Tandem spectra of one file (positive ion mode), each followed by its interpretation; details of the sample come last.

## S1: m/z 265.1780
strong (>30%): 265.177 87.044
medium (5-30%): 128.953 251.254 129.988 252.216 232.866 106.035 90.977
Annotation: Unknown. Observed at 529 s.

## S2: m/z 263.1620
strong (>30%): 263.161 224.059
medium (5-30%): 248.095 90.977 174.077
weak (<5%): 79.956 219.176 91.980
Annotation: Unknown. Observed at 510 s.

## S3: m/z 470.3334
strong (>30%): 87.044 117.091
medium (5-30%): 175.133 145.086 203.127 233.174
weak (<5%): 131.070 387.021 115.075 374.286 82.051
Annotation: Ion C22H48NO9+, likely [M+NH4]+ of C22H44O9; structure open. Observed at 502 s.
Peaks: 87.044 = C4H7O2+ | 115.075 = C6H11O2+ | 117.091 = C6H13O2+ | 131.070 = C6H11O3+ | 145.086 = C7H13O3+ | 175.133 = C9H19O3+ | 203.127 = C10H19O4+ | 233.174 = C12H25O4+

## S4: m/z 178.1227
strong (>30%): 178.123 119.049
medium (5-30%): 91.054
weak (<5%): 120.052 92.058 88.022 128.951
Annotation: The ion is C11H16NO+. Observed at 497 s.
Peaks: 91.054 = C7H7+ | 119.049 = C8H7O+ | 178.123 = precursor

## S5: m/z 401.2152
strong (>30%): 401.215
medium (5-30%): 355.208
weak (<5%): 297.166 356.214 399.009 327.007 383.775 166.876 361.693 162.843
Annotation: Unassigned. Observed at 529 s.

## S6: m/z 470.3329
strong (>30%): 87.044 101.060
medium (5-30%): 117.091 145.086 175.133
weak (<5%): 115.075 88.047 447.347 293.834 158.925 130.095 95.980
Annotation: Ion C22H48NO9+, likely [M+NH4]+ of C22H44O9; structure open. Observed at 513 s.
Peaks: 87.044 = C4H7O2+ | 101.060 = C5H9O2+ | 115.075 = C6H11O2+ | 117.091 = C6H13O2+ | 145.086 = C7H13O3+ | 175.133 = C9H19O3+

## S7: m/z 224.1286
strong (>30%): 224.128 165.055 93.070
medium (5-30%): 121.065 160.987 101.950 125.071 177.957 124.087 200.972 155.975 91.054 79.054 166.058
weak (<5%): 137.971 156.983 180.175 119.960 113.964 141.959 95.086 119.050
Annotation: The ion is C12H18NO3+. Observed at 489 s.
Peaks: 79.054 = C6H7+ | 91.054 = C7H7+ | 93.070 = C7H9+ | 95.086 = C7H11+ | 119.050 = C8H7O+ | 121.065 = C8H9O+ | 165.055 = C9H9O3+ | 224.128 = precursor

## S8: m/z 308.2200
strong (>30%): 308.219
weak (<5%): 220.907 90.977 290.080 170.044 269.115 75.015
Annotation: Unknown. Observed at 530 s.

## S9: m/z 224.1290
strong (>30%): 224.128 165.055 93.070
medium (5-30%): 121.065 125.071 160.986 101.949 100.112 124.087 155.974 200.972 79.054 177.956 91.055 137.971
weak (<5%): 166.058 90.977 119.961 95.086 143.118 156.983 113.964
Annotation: The ion is C12H18NO3+. Observed at 508 s.
Peaks: 79.054 = C6H7+ | 91.055 = C7H7+ | 93.070 = C7H9+ | 95.086 = C7H11+ | 100.112 = C6H14N+ | 121.065 = C8H9O+ | 165.055 = C9H9O3+ | 224.128 = precursor

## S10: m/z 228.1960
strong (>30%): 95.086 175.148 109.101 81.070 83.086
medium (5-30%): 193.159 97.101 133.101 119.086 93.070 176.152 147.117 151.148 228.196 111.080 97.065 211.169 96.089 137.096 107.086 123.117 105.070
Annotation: The ion is C13H26NO2+. Class: Fatty Acyls. Observed at 496 s.
Peaks: 81.070 = C6H9+ | 83.086 = C6H11+ | 93.070 = C7H9+ | 95.086 = C7H11+ | 97.065 = C6H9O+ | 97.101 = C7H13+ | 105.070 = C8H9+ | 107.086 = C8H11+ | 109.101 = C8H13+ | 111.080 = C7H11O+ | 119.086 = C9H11+ | 123.117 = C9H15+ | 133.101 = C10H13+ | 147.117 = C11H15+ | 151.148 = C11H19+ | 175.148 = C13H19+ | 193.159 = C13H21O+ | 211.169 = C13H23O2+ | 228.196 = precursor

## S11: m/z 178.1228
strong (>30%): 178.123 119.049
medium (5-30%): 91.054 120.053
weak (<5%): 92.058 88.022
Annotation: The ion is C11H16NO+. Possibly formed in the source. Observed at 508 s.
Peaks: 91.054 = C7H7+ | 119.049 = C8H7O+ | 178.123 = precursor

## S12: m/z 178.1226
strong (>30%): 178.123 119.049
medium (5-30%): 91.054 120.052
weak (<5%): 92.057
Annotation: The ion is C11H16NO+. Observed at 519 s.
Peaks: 91.054 = C7H7+ | 119.049 = C8H7O+ | 178.123 = precursor

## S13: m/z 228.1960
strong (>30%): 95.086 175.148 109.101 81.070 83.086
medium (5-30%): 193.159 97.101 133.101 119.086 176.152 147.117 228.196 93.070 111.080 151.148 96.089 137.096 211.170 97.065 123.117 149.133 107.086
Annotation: The ion is C13H26NO2+. Class: Fatty Acyls. Observed at 490 s.
Peaks: 81.070 = C6H9+ | 83.086 = C6H11+ | 93.070 = C7H9+ | 95.086 = C7H11+ | 97.065 = C6H9O+ | 97.101 = C7H13+ | 107.086 = C8H11+ | 109.101 = C8H13+ | 111.080 = C7H11O+ | 119.086 = C9H11+ | 123.117 = C9H15+ | 133.101 = C10H13+ | 147.117 = C11H15+ | 149.133 = C11H17+ | 151.148 = C11H19+ | 175.148 = C13H19+ | 193.159 = C13H21O+ | 211.170 = C13H23O2+ | 228.196 = precursor

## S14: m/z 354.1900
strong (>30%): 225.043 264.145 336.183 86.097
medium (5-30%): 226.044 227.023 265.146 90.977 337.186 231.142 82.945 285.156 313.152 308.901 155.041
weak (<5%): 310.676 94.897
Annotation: Unknown. Observed at 495 s.

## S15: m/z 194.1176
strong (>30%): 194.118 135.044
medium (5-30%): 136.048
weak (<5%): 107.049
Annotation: The ion is C11H16NO2+. Observed at 498 s.
Peaks: 107.049 = C7H7O+ | 135.044 = C8H7O2+ | 194.118 = precursor

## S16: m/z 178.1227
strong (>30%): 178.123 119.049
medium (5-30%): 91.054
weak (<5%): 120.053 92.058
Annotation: The ion is C11H16NO+. Observed at 492 s.
Peaks: 91.054 = C7H7+ | 119.049 = C8H7O+ | 178.123 = precursor

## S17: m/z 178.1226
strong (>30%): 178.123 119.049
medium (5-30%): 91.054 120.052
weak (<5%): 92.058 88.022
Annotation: The ion is C11H16NO+. Possibly formed in the source. Observed at 514 s.
Peaks: 91.054 = C7H7+ | 119.049 = C8H7O+ | 178.123 = precursor

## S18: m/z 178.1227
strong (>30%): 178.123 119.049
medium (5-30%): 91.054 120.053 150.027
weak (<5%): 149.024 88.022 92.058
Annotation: The ion is C11H16NO+. Observed at 525 s.
Possible structures for C11H16NO [M]+ (probability): trimethyl(phenacyl)azanium, C[N+](C)(C)CC(=O)c1ccccc1: 0.51 | not listed: 0.49
Peaks: 91.054 = C7H7+ | 119.049 = C8H7O+ | 178.123 = precursor

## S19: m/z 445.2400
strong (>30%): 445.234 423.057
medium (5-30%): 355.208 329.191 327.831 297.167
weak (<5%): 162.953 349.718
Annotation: No annotation. Observed at 484 s.

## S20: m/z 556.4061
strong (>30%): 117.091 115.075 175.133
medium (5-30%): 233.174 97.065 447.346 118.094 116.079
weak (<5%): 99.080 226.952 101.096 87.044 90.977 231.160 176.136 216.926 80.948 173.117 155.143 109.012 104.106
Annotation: Ion C27H58NO10+, likely [M+NH4]+ of C27H54O10; structure open. Observed at 516 s.
Peaks: 97.065 = C6H9O+ | 99.080 = C6H11O+ | 115.075 = C6H11O2+ | 117.091 = C6H13O2+ | 175.133 = C9H19O3+ | 233.174 = C12H25O4+

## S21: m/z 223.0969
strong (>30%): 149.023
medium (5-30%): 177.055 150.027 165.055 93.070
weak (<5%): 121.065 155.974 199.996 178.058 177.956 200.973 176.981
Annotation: Diethyl phthalate, CCOC(=O)c1ccccc1C(=O)OCC; C12H14O4, [M+H]+. No standard was run. Class: Benzene and substituted derivatives. Observed at 527 s.
Possible structures for C12H14O4 [M+H]+ (probability): Diethyl phthalate, CCOC(=O)c1ccccc1C(=O)OCC: 0.92 | not listed: 0.08
Peaks: 93.070 = C7H9+ | 149.023 = C8H5O3+ | 165.055 = C9H9O3+ | 177.055 = C10H9O3+

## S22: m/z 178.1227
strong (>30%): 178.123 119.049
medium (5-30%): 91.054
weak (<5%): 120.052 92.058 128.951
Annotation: The ion is C11H16NO+. Observed at 486 s.
Peaks: 91.054 = C7H7+ | 119.049 = C8H7O+ | 178.123 = precursor

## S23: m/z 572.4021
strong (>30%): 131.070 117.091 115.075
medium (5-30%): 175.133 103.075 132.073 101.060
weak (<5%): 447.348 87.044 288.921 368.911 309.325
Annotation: Ion C27H58NO11+, likely [M+NH4]+ of C27H54O11; structure open. Class: Organooxygen compounds. Observed at 511 s.
Possible structures for C27H54O11 [M+NH4]+ (probability): CC(O)COC(C)COC(C)COC(C)COC(C)COC(C)COC(C)COC(C)COC(C)C(=O)O (in silico): 0.21 | CC(O)COC(C)COC(C)COC(C)C(=O)OC(C)COC(C)COC(C)COC(C)COC(C)CO: 0.06 | CC(O)COC(C)COC(C)COC(C)COC(C)COC(C)COC(C)COC(C)COCCC(=O)O: 0.04 | not listed: 0.69
Peaks: 101.060 = C5H9O2+ | 103.075 = C5H11O2+ | 115.075 = C6H11O2+ | 117.091 = C6H13O2+ | 131.070 = C6H11O3+ | 175.133 = C9H19O3+

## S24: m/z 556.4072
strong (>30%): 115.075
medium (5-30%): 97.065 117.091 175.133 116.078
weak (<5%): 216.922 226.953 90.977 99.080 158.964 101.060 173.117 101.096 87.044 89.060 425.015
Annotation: Ion C27H58NO10+, likely [M+NH4]+ of C27H54O10; structure open. Observed at 527 s.
Peaks: 97.065 = C6H9O+ | 115.075 = C6H11O2+ | 117.091 = C6H13O2+ | 175.133 = C9H19O3+

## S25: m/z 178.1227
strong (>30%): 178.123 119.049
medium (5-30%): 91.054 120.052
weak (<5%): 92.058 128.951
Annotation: The ion is C11H16NO+. Possibly formed in the source. Observed at 503 s.
Peaks: 91.054 = C7H7+ | 119.049 = C8H7O+ | 178.123 = precursor

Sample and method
Instrument: Q Exactive
Method: positive mode
Run type: blank
Title: Marine DOM Hawaii K-Bay Survey
